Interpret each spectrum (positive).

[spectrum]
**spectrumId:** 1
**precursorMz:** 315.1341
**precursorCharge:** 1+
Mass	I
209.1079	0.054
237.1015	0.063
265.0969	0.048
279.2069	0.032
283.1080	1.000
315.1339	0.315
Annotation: C17H19N2O4+; most likely C17H18N2O4 as [M+H]+. No structure assigned. It comes off at 4.4 min.
Annotated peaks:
209.1079 = C14H13N2+
237.1015 = C15H13N2O+ (loss of C2H6O3)
265.0969 = C16H13N2O2+ (loss of CH6O2)
283.1080 = C16H15N2O3+ (loss of CH4O)
315.1339 = C17H19N2O4+ precursor

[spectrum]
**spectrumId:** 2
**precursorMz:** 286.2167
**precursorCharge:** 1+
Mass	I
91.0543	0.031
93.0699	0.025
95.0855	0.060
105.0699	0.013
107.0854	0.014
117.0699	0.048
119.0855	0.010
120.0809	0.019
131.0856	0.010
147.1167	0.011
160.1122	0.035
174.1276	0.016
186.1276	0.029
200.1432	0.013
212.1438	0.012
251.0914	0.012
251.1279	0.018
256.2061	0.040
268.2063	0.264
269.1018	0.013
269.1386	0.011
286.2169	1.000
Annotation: Ion formula C19H28NO+; adduct and structure open. It comes off at 4.7 min.
Annotated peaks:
91.0543 = C7H7+
93.0699 = C7H9+
95.0855 = C7H11+
105.0699 = C8H9+
107.0854 = C8H11+
117.0699 = C9H9+
120.0809 = C8H10N+
147.1167 = C11H15+
160.1122 = C11H14N+
174.1276 = C12H16N+
186.1276 = C13H16N+
200.1432 = C14H18N+ (loss of C5H10O)
212.1438 = C15H18N+ (loss of C4H10O)
256.2061 = C18H26N+ (loss of CH2O)
268.2063 = C19H26N+ (loss of H2O)
286.2169 = C19H28NO+ precursor

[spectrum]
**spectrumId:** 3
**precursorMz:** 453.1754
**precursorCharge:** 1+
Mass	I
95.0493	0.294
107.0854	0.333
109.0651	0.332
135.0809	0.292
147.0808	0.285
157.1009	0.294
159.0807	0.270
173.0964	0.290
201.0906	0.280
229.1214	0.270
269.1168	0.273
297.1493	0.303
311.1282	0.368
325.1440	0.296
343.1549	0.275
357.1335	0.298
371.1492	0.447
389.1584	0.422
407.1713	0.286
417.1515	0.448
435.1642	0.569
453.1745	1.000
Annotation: C22H29O10+; most likely C22H28O10 as [M+H]+. No structure assigned. It comes off at 5.3 min.
Annotated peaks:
95.0493 = C6H7O+
107.0854 = C8H11+
109.0651 = C7H9O+
135.0809 = C9H11O+
147.0808 = C10H11O+
157.1009 = C12H13+
159.0807 = C11H11O+
173.0964 = C12H13O+
201.0906 = C13H13O2+
269.1168 = C17H17O3+
297.1493 = C19H21O3+
311.1282 = C19H19O4+
325.1440 = C20H21O4+
343.1549 = C20H23O5+
357.1335 = C20H21O6+ (loss of C2H8O4)
371.1492 = C21H23O6+ (loss of CH6O4)
407.1713 = C21H27O8+ (loss of CH2O2)
435.1642 = C22H27O9+ (loss of H2O)
453.1745 = C22H29O10+ precursor

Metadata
Source given for the study: environmental samples
Instrument: Q Exactive
This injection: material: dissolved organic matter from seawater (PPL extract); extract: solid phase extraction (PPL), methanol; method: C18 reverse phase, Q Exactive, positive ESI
Title: Lab ETNP 2017 and 2018
Tags: DOM, marine metabolomes
